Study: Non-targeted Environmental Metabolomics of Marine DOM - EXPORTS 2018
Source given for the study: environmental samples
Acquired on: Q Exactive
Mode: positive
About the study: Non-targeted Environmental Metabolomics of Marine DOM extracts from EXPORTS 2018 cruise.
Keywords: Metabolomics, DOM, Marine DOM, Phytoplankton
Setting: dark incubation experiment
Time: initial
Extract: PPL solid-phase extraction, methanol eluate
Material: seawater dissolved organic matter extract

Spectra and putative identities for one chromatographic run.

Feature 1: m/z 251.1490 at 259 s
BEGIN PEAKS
103.0754 = 10 C5H11O2+
117.0547 = 68 C5H9O3+
124.0758 = 24
131.0704 = 100 C6H11O3+
145.0860 = 9 C7H13O3+
191.1058 = 6
205.1203 = 7
206.1178 = 11
233.1178 = 6
234.1126 = 13
END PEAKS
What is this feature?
Likely formula C11H22O6 ([M+H]+, ion C11H23O6+).

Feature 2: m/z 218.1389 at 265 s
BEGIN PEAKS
95.0856 = 9 C7H11+
97.0649 = 25 C6H9O+
113.0961 = 12 C7H13O+
115.0755 = 8 C6H11O2+
143.0703 = 7 C7H11O3+
155.1067 = 100 C9H15O2+
201.1121 = 14 C10H17O4+
END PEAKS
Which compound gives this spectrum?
Composition C10H20NO4+; not identified further.

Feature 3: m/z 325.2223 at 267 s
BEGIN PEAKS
75.0443 = 28 C3H7O2+
89.0598 = 100 C4H9O2+
103.0754 = 30 C5H11O2+
115.0754 = 13 C6H11O2+
133.0860 = 67 C6H13O3+
147.1015 = 17 C7H15O3+
191.1280 = 14 C9H19O4+
261.1111 = 12
307.1196 = 12
325.2206 = 10 C15H33O7+ precursor
END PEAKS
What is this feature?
Likely formula C15H32O7 ([M+H]+, ion C15H33O7+).

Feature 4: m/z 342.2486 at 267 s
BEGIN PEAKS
87.0442 = 6 C4H7O2+
89.0598 = 100 C4H9O2+
103.0754 = 41 C5H11O2+
133.0860 = 44 C6H13O3+
147.1016 = 26 C7H15O3+
161.1173 = 7 C8H17O3+
191.1278 = 13
205.1432 = 7
267.1803 = 11 C12H27O6+
325.2222 = 32 C15H33O7+
END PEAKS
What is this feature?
Likely formula C15H32O7 ([M+NH4]+, ion C15H36NO7+). Likely class: Organooxygen compounds.

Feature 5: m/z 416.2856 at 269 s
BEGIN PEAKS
87.0442 = 8 C4H7O2+
89.0598 = 100 C4H9O2+
101.0599 = 5 C5H9O2+
103.0754 = 14 C5H11O2+
133.0860 = 63 C6H13O3+
147.1016 = 17 C7H15O3+
177.1123 = 13 C8H17O4+
191.1279 = 7 C9H19O4+
399.2592 = 11 C18H39O9+
END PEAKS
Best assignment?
Likely formula C18H38O9 ([M+NH4]+, ion C18H42NO9+). Likely class: Organooxygen compounds.
Ranked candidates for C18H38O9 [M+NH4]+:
- CC(O)COC(C)COCCOCCOCCOCCOCCOCCO (in silico) 13%
- COCCOCCOCCOCCOCCOCCOCCOCCCO 5%
- COCCOCCOCCOCCOCCOCCOCCOCCOC 5%
- CC(CO)OCC(C)OCCOCCOCCOCCOCCOCCO (in silico) 3%
- other 74%

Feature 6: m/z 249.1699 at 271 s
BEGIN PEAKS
75.0443 = 21 C3H7O2+
97.0649 = 28 C6H9O+
115.0754 = 100 C6H11O2+
117.0910 = 13 C6H13O2+
129.0183 = 6
133.0495 = 11 C5H9O4+
133.0859 = 6 C6H13O3+
153.0788 = 6
157.0497 = 45
213.1546 = 13
END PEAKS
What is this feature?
Likely formula C12H24O5 ([M+H]+, ion C12H25O5+).

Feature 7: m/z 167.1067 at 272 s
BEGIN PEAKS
81.0701 = 13 C6H9+
84.9599 = 53
93.0700 = 25 C7H9+
107.0856 = 100 C8H11+
109.0649 = 27 C7H9O+
121.1012 = 37 C9H13+
137.0962 = 18 C9H13O+
139.0754 = 15 C8H11O2+
149.0962 = 88 C10H13O+
167.1067 = 70 C10H15O2+ precursor
END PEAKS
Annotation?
Composition C10H15O2+; not identified further.

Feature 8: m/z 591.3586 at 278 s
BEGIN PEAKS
87.0442 = 13 C4H7O2+
89.0598 = 100 C4H9O2+
133.0860 = 58 C6H13O3+
177.1122 = 13 C8H17O4+
END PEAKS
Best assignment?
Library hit: HO-PEG13-OH; C26H54O14; [M+H]+; OCCOCCOCCOCCOCCOCCOCCOCCOCCOCCOCCOCCOCCO.

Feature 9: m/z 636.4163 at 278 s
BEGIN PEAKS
87.0441 = 12 C4H7O2+
89.0598 = 100 C4H9O2+
131.0701 = 4 C6H11O3+
133.0859 = 73 C6H13O3+
175.0962 = 4 C8H15O4+
177.1121 = 23 C8H17O4+
591.3577 = 7 C26H55O14+
636.4163 = 10 C28H62NO14+ precursor
END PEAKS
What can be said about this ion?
Likely formula C28H58O14 ([M+NH4]+, ion C28H62NO14+). Likely class: Organooxygen compounds.
Ranked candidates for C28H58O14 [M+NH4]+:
- CCOCCOCCOCCOCCOCCOCCOCCOCCOCCOCCOCCOCCOCCO 19%
- OCCOCCOCCOCCOCCOCCOCCCCOCCOCCOCCOCCOCCOCCO (in silico) 13%
- other 68%

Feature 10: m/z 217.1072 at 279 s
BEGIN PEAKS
83.0493 = 15 C5H7O+
89.0598 = 11 C4H9O2+
101.0597 = 14 C5H9O2+
111.0441 = 61 C6H7O2+
127.0753 = 5 C7H11O2+
129.0546 = 24 C6H9O3+
155.0703 = 100 C8H11O3+
173.0809 = 94 C8H13O4+
199.0966 = 10 C10H15O4+
217.1072 = 69 C10H17O5+ precursor
END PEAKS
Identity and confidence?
Composition C10H17O5+; not identified further.

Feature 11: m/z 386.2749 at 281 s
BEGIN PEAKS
89.0598 = 100 C4H9O2+
101.0598 = 10 C5H9O2+
103.0754 = 42 C5H11O2+
133.0860 = 70 C6H13O3+
147.1015 = 24 C7H15O3+
177.1123 = 11 C8H17O4+
191.1279 = 15 C9H19O4+
311.2062 = 9 C14H31O7+
351.1441 = 10
369.2486 = 23 C17H37O8+
END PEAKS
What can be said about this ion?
Likely formula C17H36O8 ([M+NH4]+, ion C17H40NO8+). Likely class: Organooxygen compounds.

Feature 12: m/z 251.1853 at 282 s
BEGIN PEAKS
99.0805 = 7 C6H11O+
117.0911 = 100 C6H13O2+
135.1016 = 5 C6H15O3+
175.1330 = 11 C9H19O3+
251.1857 = 21 C12H27O5+ precursor
END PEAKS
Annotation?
Likely formula C12H26O5 ([M+H]+, ion C12H27O5+). Likely class: Organooxygen compounds.
Ranked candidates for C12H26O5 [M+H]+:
- CC(O)COCC(C)OC(C)COCC(C)O 29%
- Tetrapropylene glycol, CC(O)COC(C)COC(C)COC(C)CO 18%
- CC(O)COC(C)COCC(C)OCC(C)O 17%
- 1-[2-[2-(2-hydroxypropoxy)propoxy]propoxy]propan-2-ol, CC(O)COCC(C)OCC(C)OCC(C)O 9%
- 3-[3-[3-(3-hydroxypropoxy)propoxy]propoxy]propan-1-ol, OCCCOCCCOCCCOCCCO 9%
- other 18%

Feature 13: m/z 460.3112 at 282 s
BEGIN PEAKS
87.0443 = 9 C4H7O2+
89.0598 = 100 C4H9O2+
101.0599 = 4 C5H9O2+
103.0754 = 12 C5H11O2+
133.0860 = 65 C6H13O3+
147.1016 = 15 C7H15O3+
177.1123 = 14 C8H17O4+
191.1278 = 7 C9H19O4+
443.2851 = 9 C20H43O10+
END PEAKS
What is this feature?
Likely formula C20H42O10 ([M+NH4]+, ion C20H46NO10+). Likely class: Organooxygen compounds.
Ranked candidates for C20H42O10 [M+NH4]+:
- CC(O)COC(C)COCCOCCOCCOCCOCCOCCOCCO (in silico) 9%
- CC(CO)OCC(C)OCCOCCOCCOCCOCCOCCOCCO (in silico) 6%
- other 85%

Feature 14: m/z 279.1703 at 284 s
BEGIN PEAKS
120.0810 = 81 C8H10N+
163.0756 = 10 C10H11O2+
173.0965 = 11 C12H13O+
180.1021 = 100 C10H14NO2+
187.1121 = 12 C13H15O+
191.1067 = 9 C12H15O2+
215.1064 = 10 C14H15O2+
233.1164 = 15
261.1171 = 11
279.1672 = 28 C15H23N2O3+ precursor
END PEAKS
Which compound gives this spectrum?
Likely formula C15H22N2O3 ([M+H]+, ion C15H23N2O3+). Likely class: Carboxylic acids and derivatives.

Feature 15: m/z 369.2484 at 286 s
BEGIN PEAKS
75.0444 = 20 C3H7O2+
89.0599 = 100 C4H9O2+
101.0598 = 18 C5H9O2+
103.0755 = 49 C5H11O2+
133.0861 = 65 C6H13O3+
147.1017 = 36 C7H15O3+
287.1278 = 22
305.1387 = 24
333.1339 = 18
351.1455 = 21
END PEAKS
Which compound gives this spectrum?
Likely formula C17H36O8 ([M+H]+, ion C17H37O8+). Likely class: Organooxygen compounds.

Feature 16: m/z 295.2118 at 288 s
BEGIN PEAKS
101.0599 = 12 C5H9O2+
103.0755 = 100 C5H11O2+
115.0756 = 6 C6H11O2+
117.0911 = 49 C6H13O2+
161.1174 = 17 C8H17O3+
175.1331 = 5 C9H19O3+
179.1280 = 7 C8H19O4+
237.1700 = 4 C11H25O5+
295.2113 = 8 C14H31O6+ precursor
END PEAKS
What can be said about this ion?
Likely formula C14H30O6 ([M+H]+, ion C14H31O6+). Likely class: Organooxygen compounds.
Ranked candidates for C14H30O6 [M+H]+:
- CC(O)COC(C)COC(C)COC(C)COCCO (in silico) 14%
- CC(O)COCC(C)OCCOC(C)COCC(C)O 3%
- other 83%

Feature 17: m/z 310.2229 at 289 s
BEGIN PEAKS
97.0650 = 20 C6H9O+
101.0599 = 76 C5H9O2+
103.0755 = 27 C5H11O2+
115.0755 = 100 C6H11O2+
117.0911 = 8 C6H13O2+
159.1020 = 6 C8H15O3+
161.1177 = 4 C8H17O3+
275.1858 = 5 C14H27O5+
292.1197 = 4
END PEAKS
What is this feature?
Likely formula C14H28O6 ([M+NH4]+, ion C14H32NO6+).

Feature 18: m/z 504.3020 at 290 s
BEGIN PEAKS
87.0443 = 11 C4H7O2+
89.0599 = 100 C4H9O2+
103.0756 = 5 C5H11O2+
117.0548 = 33 C5H9O3+
131.0702 = 5 C6H11O3+
133.0861 = 67 C6H13O3+
147.1018 = 7 C7H15O3+
161.0812 = 4 C7H13O4+
177.1123 = 18 C8H17O4+
END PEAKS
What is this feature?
Likely formula C21H42O12 ([M+NH4]+, ion C21H46NO12+). Likely class: Carboxylic acids and derivatives.
Ranked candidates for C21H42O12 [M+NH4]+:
- O=C(O)CCOCCOCCOCCOCCOCCOCCOCCOCCOCCO 14%
- COC(=O)COCCOCCOCCOCCOCCOCCOCCOCCOCCO 7%
- other 79%

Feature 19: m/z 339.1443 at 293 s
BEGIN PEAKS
102.0551 = 40
187.1120 = 30 C13H15O+
215.1067 = 34 C14H15O2+
229.1227 = 34 C15H17O2+
257.1173 = 35 C16H17O3+
275.1282 = 56 C16H19O4+
293.1390 = 34 C16H21O5+
303.1234 = 39 C17H19O5+
321.1343 = 53 C17H21O6+
339.1429 = 100 C17H23O7+ precursor
END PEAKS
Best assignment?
Likely formula C17H22O7 ([M+H]+, ion C17H23O7+).

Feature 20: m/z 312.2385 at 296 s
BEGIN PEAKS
101.0599 = 6 C5H9O2+
103.0755 = 100 C5H11O2+
117.0912 = 26 C6H13O2+
130.0501 = 15
161.1175 = 29 C8H17O3+
175.1331 = 6
219.1596 = 4 C11H23O4+
295.2120 = 32 C14H31O6+
END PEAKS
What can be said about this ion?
Likely formula C14H30O6 ([M+NH4]+, ion C14H34NO6+). Likely class: Organooxygen compounds.
Ranked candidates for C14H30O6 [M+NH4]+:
- OCCCOCCCOCCCOCCOCCCO (in silico) 10%
- OCCCOCCCOCCCOCCCOCCO (in silico) 3%
- other 87%

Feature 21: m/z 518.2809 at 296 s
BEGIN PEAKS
87.0443 = 13 C4H7O2+
89.0599 = 45 C4H9O2+
103.0391 = 65 C4H7O3+
114.0916 = 25
117.0548 = 100 C5H9O3+
127.0757 = 29 C7H11O2+
133.0860 = 38 C6H13O3+
157.0864 = 8 C8H13O3+
161.0811 = 10 C7H13O4+
228.1605 = 7 C12H22NO3+
END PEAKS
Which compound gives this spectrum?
Composition C21H44NO13+; not identified further. Likely class: Carboxylic acids and derivatives.

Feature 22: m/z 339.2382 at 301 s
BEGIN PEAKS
89.0598 = 74 C4H9O2+
101.0598 = 15 C5H9O2+
103.0754 = 100 C5H11O2+
117.0911 = 19 C6H13O2+
147.1016 = 28 C7H15O3+
161.1174 = 20 C8H17O3+
223.1539 = 8 C10H23O5+
275.1280 = 9
321.1343 = 10
339.2365 = 9 C16H35O7+ precursor
END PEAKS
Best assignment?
Likely formula C16H34O7 ([M+H]+, ion C16H35O7+).

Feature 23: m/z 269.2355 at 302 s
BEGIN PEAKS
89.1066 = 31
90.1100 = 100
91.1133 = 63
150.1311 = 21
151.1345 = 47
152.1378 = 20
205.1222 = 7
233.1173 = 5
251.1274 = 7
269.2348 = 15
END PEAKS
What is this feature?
No annotation.

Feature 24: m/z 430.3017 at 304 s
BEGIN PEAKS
89.0599 = 100 C4H9O2+
103.0755 = 13 C5H11O2+
133.0860 = 82 C6H13O3+
177.1125 = 13 C8H17O4+
349.1283 = 16
349.1656 = 12
377.1193 = 12
377.1609 = 17
395.1257 = 19
395.1805 = 15
END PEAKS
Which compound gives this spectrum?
Likely formula C19H40O9 ([M+NH4]+, ion C19H44NO9+). Likely class: Organooxygen compounds.

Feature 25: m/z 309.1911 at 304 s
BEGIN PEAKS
117.0548 = 100 C5H9O3+
117.0911 = 13 C6H13O2+
131.0704 = 10 C6H11O3+
134.0908 = 7
203.1066 = 10
217.1225 = 9
245.1173 = 11
263.1280 = 10
273.1129 = 8
291.1242 = 12
END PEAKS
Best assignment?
Likely formula C14H28O7 ([M+H]+, ion C14H29O7+).

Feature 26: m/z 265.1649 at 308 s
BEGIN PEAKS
131.0704 = 100 C6H11O3+
145.0861 = 12 C7H13O3+
247.1316 = 5
END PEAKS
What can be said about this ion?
Likely formula C12H24O6 ([M+H]+, ion C12H25O6+).

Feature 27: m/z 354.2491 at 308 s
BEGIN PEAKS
89.0599 = 56 C4H9O2+
101.0599 = 100 C5H9O2+
103.0755 = 80 C5H11O2+
115.0755 = 76 C6H11O2+
147.1017 = 51 C7H15O3+
319.1177 = 24
319.1548 = 31
336.1472 = 20
337.1285 = 31
337.1654 = 33
END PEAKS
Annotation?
Likely formula C16H32O7 ([M+NH4]+, ion C16H36NO7+).

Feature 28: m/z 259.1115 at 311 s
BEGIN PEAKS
107.0857 = 6 C8H11+
123.0806 = 6 C8H11O+
124.0758 = 23 C7H10NO+
124.0841 = 5
136.0760 = 5 C8H10NO+
167.1068 = 10 C10H15O2+
227.0853 = 100 C10H15N2O2S+
241.1058 = 7
242.1479 = 5
259.1112 = 27 C11H19N2O3S+ precursor
END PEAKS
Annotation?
Likely formula C11H18N2O3S ([M+H]+, ion C11H19N2O3S+).
Ranked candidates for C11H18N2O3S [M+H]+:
- COC(=O)CCCCC1SCC2NC(=O)NC21 17%
- other 83%

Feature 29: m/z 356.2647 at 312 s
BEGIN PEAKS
89.0599 = 100 C4H9O2+
101.0600 = 7 C5H9O2+
103.0755 = 69 C5H11O2+
147.1018 = 39 C7H15O3+
161.1175 = 19 C8H17O3+
205.1439 = 9
275.1279 = 7
321.1332 = 13
339.1442 = 12
339.2380 = 18 C16H35O7+
END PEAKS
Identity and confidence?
Likely formula C16H34O7 ([M+NH4]+, ion C16H38NO7+). Likely class: Organooxygen compounds.
Ranked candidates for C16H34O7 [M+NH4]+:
- OCCCOCCCOCCCOCCCOCCOCCO (in silico) 7%
- CC(O)COC(C)COC(C)COC(C)COCCOCCO 4%
- other 89%

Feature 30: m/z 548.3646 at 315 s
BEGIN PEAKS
81.0702 = 6 C6H9+
87.0443 = 13 C4H7O2+
89.0599 = 100 C4H9O2+
99.0806 = 27 C6H11O+
133.0861 = 75 C6H13O3+
143.1070 = 7 C8H15O2+
177.1124 = 20 C8H17O4+
195.1228 = 5 C8H19O5+
239.1492 = 7 C10H23O6+
531.3378 = 28 C24H51O12+
END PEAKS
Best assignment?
Likely formula C24H50O12 ([M+NH4]+, ion C24H54NO12+). Likely class: Organooxygen compounds.

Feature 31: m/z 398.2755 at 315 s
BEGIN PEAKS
75.0444 = 17 C3H7O2+
89.0599 = 37 C4H9O2+
101.0599 = 100 C5H9O2+
103.0755 = 27 C5H11O2+
115.0755 = 54 C6H11O2+
131.0704 = 20 C6H11O3+
317.1385 = 17
345.1333 = 17
363.1442 = 32
381.1543 = 26
END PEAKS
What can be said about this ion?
Likely formula C18H36O8 ([M+NH4]+, ion C18H40NO8+).

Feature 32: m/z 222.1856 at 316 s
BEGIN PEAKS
91.0544 = 42 C7H7+
93.0700 = 49 C7H9+
96.0809 = 100 C6H10N+
105.0700 = 58 C8H9+
107.0856 = 36 C8H11+
119.0857 = 35 C9H11+
131.0857 = 30
133.1013 = 32 C10H13+
145.1013 = 32 C11H13+
222.1855 = 96 C14H24NO+ precursor
END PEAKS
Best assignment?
Composition C14H24NO+; not identified further.

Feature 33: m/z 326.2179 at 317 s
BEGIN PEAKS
89.0599 = 23 C4H9O2+
103.0755 = 37 C5H11O2+
115.0755 = 32 C6H11O2+
117.0547 = 25 C5H9O3+
117.0911 = 22 C6H13O2+
131.0704 = 100 C6H11O3+
145.0861 = 28 C7H13O3+
277.1649 = 11 C13H25O6+
309.1348 = 13
309.1942 = 16
END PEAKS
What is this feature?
Likely formula C14H28O7 ([M+NH4]+, ion C14H32NO7+).

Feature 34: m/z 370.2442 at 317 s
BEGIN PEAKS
101.0598 = 17 C5H9O2+
103.0390 = 78 C4H7O3+
103.0754 = 31 C5H11O2+
117.0547 = 100 C5H9O3+
117.0911 = 17 C6H13O2+
161.0810 = 13 C7H13O4+
289.1440 = 13
317.1388 = 13
335.1496 = 21
353.1609 = 13
END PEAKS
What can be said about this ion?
Likely formula C16H32O8 ([M+NH4]+, ion C16H36NO8+). Likely class: Carboxylic acids and derivatives.

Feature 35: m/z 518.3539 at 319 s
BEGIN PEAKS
87.0442 = 11 C4H7O2+
89.0598 = 100 C4H9O2+
101.0597 = 6 C5H9O2+
103.0755 = 15 C5H11O2+
133.0860 = 69 C6H13O3+
147.1017 = 15 C7H15O3+
177.1122 = 14 C8H17O4+
191.1276 = 7 C9H19O4+
END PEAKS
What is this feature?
Likely formula C23H48O11 ([M+NH4]+, ion C23H52NO11+). Likely class: Organooxygen compounds.

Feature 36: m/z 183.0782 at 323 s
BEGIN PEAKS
98.9843 = 100 H4O4P+
127.0156 = 41 C2H8O4P+
155.0469 = 14 C4H12O4P+
END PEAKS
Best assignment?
Best structure, with high confidence: Triethyl phosphate, CCOP(=O)(OCC)OCC (C6H15O4P, [M+H]+). Likely class: Organic phosphoric acids and derivatives.
Ranked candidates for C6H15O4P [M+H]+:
- Triethyl phosphate, CCOP(=O)(OCC)OCC 98%
- other 2%

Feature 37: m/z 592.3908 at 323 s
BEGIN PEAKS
81.0702 = 7
87.0442 = 15 C4H7O2+
89.0599 = 100 C4H9O2+
99.0806 = 28
131.0703 = 5 C6H11O3+
133.0861 = 82 C6H13O3+
143.1068 = 8
177.1124 = 20 C8H17O4+
239.1493 = 7
575.3642 = 22 C26H55O13+
END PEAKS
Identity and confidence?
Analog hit: dodecaethylene glycol | OCCOCCOCCOCCOCCOCCOCCOCCOCCOCCOCCOCCO | [M+NH4]+ | delta +28.0313 | +C2H4. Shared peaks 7, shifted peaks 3. Likely C26H54O13, observed as [M+NH4]+. The scaffold is a hypothesis.

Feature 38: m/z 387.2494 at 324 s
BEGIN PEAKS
100.1122 = 19 C6H14N+
111.0441 = 8 C6H7O2+
114.0915 = 18 C6H12NO+
128.0704 = 10 C6H10NO2+
182.1541 = 24 C11H20NO+
210.1491 = 100 C12H20NO2+
228.1598 = 19 C12H22NO3+
242.1754 = 43 C13H24NO3+
337.2123 = 27 C18H29N2O4+
369.2393 = 22 C19H33N2O5+
END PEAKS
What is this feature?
Likely formula C19H34N2O6 ([M+H]+, ion C19H35N2O6+).
